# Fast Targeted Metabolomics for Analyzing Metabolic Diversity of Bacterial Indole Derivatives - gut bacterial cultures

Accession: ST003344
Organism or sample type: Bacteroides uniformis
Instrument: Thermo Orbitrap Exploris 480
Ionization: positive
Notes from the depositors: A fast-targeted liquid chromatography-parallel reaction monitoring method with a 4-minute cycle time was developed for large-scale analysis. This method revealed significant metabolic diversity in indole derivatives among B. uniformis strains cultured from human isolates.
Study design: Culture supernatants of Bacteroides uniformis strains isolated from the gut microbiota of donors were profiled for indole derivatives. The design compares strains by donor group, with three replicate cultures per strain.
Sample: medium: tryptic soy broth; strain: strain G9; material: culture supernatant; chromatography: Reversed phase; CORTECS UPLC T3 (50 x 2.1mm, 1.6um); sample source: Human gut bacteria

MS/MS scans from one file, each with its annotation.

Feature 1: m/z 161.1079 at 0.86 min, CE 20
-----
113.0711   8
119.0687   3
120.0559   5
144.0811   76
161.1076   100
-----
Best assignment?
Likely formula C10H12N2 ([M+H]+, ion C10H13N2+). (p = 0.90).
Candidates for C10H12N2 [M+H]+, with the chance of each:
27% Tryptamine, NCCc1c[nH]c2ccccc12
6% Anatabine, C1=CCC(c2cccnc2)NC1
67% other
Peak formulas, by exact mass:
144.0811 = C10H10N+
161.1076 = C10H13N2+ (precursor)

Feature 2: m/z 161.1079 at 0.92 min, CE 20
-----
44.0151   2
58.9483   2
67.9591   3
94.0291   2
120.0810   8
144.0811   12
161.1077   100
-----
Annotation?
Ion formula C10H13N2+; adduct and structure open. (p = 0.91).
Peak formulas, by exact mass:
120.0810 = C8H10N+
144.0811 = C10H10N+
161.1077 = C10H13N2+ (precursor)

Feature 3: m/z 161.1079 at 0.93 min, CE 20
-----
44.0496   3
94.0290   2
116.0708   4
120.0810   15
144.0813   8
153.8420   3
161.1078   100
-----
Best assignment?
Ion formula C10H13N2+; adduct and structure open. (p = 0.91).
Peak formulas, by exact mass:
44.0496 = C2H6N+
120.0810 = C8H10N+
144.0813 = C10H10N+
161.1078 = C10H13N2+ (precursor)

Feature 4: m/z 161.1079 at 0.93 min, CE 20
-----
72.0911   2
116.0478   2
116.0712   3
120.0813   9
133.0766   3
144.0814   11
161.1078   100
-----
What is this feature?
Ion formula C10H13N2+; adduct and structure open. (p = 0.91).
Peak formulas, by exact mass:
120.0813 = C8H10N+
133.0766 = C8H9N2+
144.0814 = C10H10N+
161.1078 = C10H13N2+ (precursor)

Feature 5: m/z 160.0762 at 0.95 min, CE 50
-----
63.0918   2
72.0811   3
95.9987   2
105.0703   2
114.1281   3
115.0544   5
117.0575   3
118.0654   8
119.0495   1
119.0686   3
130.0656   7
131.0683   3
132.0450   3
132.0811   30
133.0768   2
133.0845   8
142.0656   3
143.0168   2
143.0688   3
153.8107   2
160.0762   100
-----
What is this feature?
Ion formula C10H10NO+; adduct and structure open. (p = 1.00).
Peak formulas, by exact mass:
105.0703 = C8H9+
115.0544 = C9H7+
118.0654 = C8H8N+
119.0495 = C8H7O+
130.0656 = C9H8N+
132.0450 = C8H6NO+
132.0811 = C9H10N+
142.0656 = C10H8N+
160.0762 = C10H10NO+ (precursor)

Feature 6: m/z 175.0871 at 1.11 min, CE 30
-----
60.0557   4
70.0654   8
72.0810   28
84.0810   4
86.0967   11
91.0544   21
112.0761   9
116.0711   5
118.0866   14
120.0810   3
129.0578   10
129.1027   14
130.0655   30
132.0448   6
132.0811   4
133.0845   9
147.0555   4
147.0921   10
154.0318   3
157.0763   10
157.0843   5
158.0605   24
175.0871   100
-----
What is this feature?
Ion formula probably C10H11N2O+. (p = 0.59).
Peak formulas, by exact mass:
70.0654 = C4H8N+
91.0544 = C7H7+
120.0810 = C8H10N+
129.0578 = C9H7N+•
130.0655 = C9H8N+
132.0448 = C8H6NO+
132.0811 = C9H10N+
147.0555 = C8H7N2O+
147.0921 = C9H11N2+
157.0763 = C10H9N2+
158.0605 = C10H8NO+
175.0871 = C10H11N2O+ (precursor)

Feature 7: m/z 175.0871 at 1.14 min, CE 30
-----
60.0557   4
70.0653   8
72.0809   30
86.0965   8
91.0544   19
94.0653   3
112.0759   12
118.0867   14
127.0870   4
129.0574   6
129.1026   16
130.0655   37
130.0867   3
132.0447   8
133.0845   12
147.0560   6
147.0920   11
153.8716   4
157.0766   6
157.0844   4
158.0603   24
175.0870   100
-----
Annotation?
Ion formula probably C10H11N2O+. (p = 0.59).
Peak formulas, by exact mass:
70.0653 = C4H8N+
91.0544 = C7H7+
94.0653 = C6H8N+
129.0574 = C9H7N+•
130.0655 = C9H8N+
132.0447 = C8H6NO+
147.0560 = C8H7N2O+
147.0920 = C9H11N2+
157.0766 = C10H9N2+
158.0603 = C10H8NO+
175.0870 = C10H11N2O+ (precursor)

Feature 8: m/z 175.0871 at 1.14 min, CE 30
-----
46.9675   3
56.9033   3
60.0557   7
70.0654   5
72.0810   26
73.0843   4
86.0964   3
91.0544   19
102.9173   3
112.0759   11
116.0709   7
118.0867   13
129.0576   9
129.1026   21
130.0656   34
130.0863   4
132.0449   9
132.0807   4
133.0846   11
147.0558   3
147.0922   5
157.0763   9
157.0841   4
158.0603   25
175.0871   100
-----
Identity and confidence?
Ion formula probably C10H11N2O+. (p = 0.59).
Peak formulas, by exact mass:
70.0654 = C4H8N+
91.0544 = C7H7+
129.0576 = C9H7N+•
130.0656 = C9H8N+
132.0449 = C8H6NO+
132.0807 = C9H10N+
147.0558 = C8H7N2O+
147.0922 = C9H11N2+
157.0763 = C10H9N2+
158.0603 = C10H8NO+
175.0871 = C10H11N2O+ (precursor)

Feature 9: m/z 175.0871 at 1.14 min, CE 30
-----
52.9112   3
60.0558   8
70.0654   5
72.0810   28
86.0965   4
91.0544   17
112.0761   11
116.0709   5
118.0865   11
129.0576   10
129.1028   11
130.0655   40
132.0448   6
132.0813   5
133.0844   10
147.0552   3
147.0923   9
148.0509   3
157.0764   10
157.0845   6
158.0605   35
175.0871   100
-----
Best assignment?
Ion formula probably C10H11N2O+. (p = 0.59).
Peak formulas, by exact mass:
70.0654 = C4H8N+
91.0544 = C7H7+
129.0576 = C9H7N+•
130.0655 = C9H8N+
132.0448 = C8H6NO+
132.0813 = C9H10N+
147.0552 = C8H7N2O+
147.0923 = C9H11N2+
157.0764 = C10H9N2+
158.0605 = C10H8NO+
175.0871 = C10H11N2O+ (precursor)

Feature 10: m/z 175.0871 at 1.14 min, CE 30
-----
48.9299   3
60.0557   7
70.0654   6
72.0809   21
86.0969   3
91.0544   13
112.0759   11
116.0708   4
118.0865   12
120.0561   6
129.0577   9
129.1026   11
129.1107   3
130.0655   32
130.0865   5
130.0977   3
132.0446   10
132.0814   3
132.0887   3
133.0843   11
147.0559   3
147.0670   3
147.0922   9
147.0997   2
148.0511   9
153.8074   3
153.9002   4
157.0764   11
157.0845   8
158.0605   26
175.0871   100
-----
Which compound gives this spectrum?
Ion formula C10H11N2O+; adduct and structure open. (p = 0.96).
Candidates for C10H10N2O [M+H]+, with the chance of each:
25% indole-3-acetamide, NC(=O)Cc1c[nH]c2ccccc12
4% N-(1H-indol-3-ylmethyl)formamide, O=CNCc1c[nH]c2ccccc12
71% other
Peak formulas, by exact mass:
70.0654 = C4H8N+
91.0544 = C7H7+
129.0577 = C9H7N+•
130.0655 = C9H8N+
132.0446 = C8H6NO+
132.0814 = C9H10N+
147.0559 = C8H7N2O+
147.0922 = C9H11N2+
157.0764 = C10H9N2+
158.0605 = C10H8NO+
175.0871 = C10H11N2O+ (precursor)

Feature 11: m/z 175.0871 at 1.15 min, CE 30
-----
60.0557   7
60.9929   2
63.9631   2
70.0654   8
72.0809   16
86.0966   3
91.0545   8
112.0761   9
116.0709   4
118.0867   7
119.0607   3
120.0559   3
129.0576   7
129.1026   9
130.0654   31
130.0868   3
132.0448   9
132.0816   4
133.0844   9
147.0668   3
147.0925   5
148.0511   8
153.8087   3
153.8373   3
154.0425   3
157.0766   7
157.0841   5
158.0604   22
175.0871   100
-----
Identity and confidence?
Ion formula C10H11N2O+; adduct and structure open. (p = 0.96).
Candidates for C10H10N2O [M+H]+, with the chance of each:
25% indole-3-acetamide, NC(=O)Cc1c[nH]c2ccccc12
4% N-(1H-indol-3-ylmethyl)formamide, O=CNCc1c[nH]c2ccccc12
71% other
Peak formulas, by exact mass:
70.0654 = C4H8N+
91.0545 = C7H7+
119.0607 = C7H7N2+
129.0576 = C9H7N+•
130.0654 = C9H8N+
132.0448 = C8H6NO+
132.0816 = C9H10N+
147.0925 = C9H11N2+
157.0766 = C10H9N2+
158.0604 = C10H8NO+
175.0871 = C10H11N2O+ (precursor)

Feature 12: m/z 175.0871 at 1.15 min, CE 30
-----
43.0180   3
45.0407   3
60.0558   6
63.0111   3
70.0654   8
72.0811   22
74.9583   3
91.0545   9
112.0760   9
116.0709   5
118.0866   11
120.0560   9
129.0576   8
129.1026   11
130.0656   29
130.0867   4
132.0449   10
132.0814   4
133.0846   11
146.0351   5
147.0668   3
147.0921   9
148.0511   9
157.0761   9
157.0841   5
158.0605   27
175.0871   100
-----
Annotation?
Ion formula C10H11N2O+; adduct and structure open. (p = 0.96).
Candidates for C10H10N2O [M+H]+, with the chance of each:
25% indole-3-acetamide, NC(=O)Cc1c[nH]c2ccccc12
4% N-(1H-indol-3-ylmethyl)formamide, O=CNCc1c[nH]c2ccccc12
71% other
Peak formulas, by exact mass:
43.0180 = C2H3O+
70.0654 = C4H8N+
91.0545 = C7H7+
129.0576 = C9H7N+•
130.0656 = C9H8N+
132.0449 = C8H6NO+
132.0814 = C9H10N+
147.0921 = C9H11N2+
157.0761 = C10H9N2+
158.0605 = C10H8NO+
175.0871 = C10H11N2O+ (precursor)

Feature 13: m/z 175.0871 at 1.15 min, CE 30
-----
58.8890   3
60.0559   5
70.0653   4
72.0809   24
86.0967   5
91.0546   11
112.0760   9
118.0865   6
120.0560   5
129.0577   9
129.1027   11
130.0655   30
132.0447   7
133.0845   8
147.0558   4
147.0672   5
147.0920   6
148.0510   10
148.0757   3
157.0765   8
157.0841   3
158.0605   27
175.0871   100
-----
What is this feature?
Ion formula probably C10H11N2O+. (p = 0.59).
Peak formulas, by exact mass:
70.0653 = C4H8N+
91.0546 = C7H7+
129.0577 = C9H7N+•
130.0655 = C9H8N+
132.0447 = C8H6NO+
147.0558 = C8H7N2O+
147.0920 = C9H11N2+
148.0757 = C9H10NO+
157.0765 = C10H9N2+
158.0605 = C10H8NO+
175.0871 = C10H11N2O+ (precursor)

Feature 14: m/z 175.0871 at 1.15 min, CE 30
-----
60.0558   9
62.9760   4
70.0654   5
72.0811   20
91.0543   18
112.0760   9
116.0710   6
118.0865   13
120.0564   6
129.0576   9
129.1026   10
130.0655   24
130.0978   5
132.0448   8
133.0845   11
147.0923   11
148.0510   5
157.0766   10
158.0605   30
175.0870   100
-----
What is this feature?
Ion formula probably C10H11N2O+. (p = 0.59).
Peak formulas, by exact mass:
70.0654 = C4H8N+
91.0543 = C7H7+
120.0564 = C8H8O+•
129.0576 = C9H7N+•
130.0655 = C9H8N+
132.0448 = C8H6NO+
147.0923 = C9H11N2+
157.0766 = C10H9N2+
158.0605 = C10H8NO+
175.0870 = C10H11N2O+ (precursor)

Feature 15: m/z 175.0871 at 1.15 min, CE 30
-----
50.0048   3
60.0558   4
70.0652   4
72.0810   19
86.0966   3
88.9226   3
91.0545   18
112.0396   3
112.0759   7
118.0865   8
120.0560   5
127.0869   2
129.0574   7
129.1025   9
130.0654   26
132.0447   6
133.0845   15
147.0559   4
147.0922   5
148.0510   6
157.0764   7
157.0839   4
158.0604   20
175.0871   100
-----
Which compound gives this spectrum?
Ion formula C10H11N2O+; adduct and structure open. (p = 0.96).
Peak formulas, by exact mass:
70.0652 = C4H8N+
91.0545 = C7H7+
129.0574 = C9H7N+•
130.0654 = C9H8N+
132.0447 = C8H6NO+
147.0559 = C8H7N2O+
147.0922 = C9H11N2+
157.0764 = C10H9N2+
158.0604 = C10H8NO+
175.0871 = C10H11N2O+ (precursor)

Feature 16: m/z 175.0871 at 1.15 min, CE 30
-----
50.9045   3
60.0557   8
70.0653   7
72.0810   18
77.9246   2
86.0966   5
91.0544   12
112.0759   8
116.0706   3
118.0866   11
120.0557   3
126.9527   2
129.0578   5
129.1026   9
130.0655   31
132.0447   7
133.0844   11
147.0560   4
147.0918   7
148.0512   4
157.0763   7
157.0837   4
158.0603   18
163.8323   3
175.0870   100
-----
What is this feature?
Ion formula C10H11N2O+; adduct and structure open. (p = 0.96).
Peak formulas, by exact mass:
70.0653 = C4H8N+
91.0544 = C7H7+
129.0578 = C9H7N+•
130.0655 = C9H8N+
132.0447 = C8H6NO+
147.0560 = C8H7N2O+
147.0918 = C9H11N2+
157.0763 = C10H9N2+
158.0603 = C10H8NO+
175.0870 = C10H11N2O+ (precursor)

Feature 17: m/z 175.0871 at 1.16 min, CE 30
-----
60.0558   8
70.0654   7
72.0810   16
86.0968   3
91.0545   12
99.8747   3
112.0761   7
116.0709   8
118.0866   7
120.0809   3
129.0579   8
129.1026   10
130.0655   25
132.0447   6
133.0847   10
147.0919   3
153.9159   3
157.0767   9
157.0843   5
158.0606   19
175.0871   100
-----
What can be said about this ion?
Ion formula probably C10H11N2O+. (p = 0.59).
Peak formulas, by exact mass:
70.0654 = C4H8N+
91.0545 = C7H7+
120.0809 = C8H10N+
129.0579 = C9H7N+•
130.0655 = C9H8N+
132.0447 = C8H6NO+
147.0919 = C9H11N2+
157.0767 = C10H9N2+
158.0606 = C10H8NO+
175.0871 = C10H11N2O+ (precursor)

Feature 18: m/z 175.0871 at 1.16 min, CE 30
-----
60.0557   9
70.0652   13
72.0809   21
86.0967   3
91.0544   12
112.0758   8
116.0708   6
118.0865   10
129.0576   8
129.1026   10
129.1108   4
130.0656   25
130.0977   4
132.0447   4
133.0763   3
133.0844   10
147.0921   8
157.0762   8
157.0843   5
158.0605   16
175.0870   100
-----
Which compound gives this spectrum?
Ion formula C10H11N2O+; adduct and structure open. (p = 0.96).
Peak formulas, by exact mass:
70.0652 = C4H8N+
91.0544 = C7H7+
129.0576 = C9H7N+•
130.0656 = C9H8N+
132.0447 = C8H6NO+
133.0763 = C8H9N2+
147.0921 = C9H11N2+
157.0762 = C10H9N2+
158.0605 = C10H8NO+
175.0870 = C10H11N2O+ (precursor)
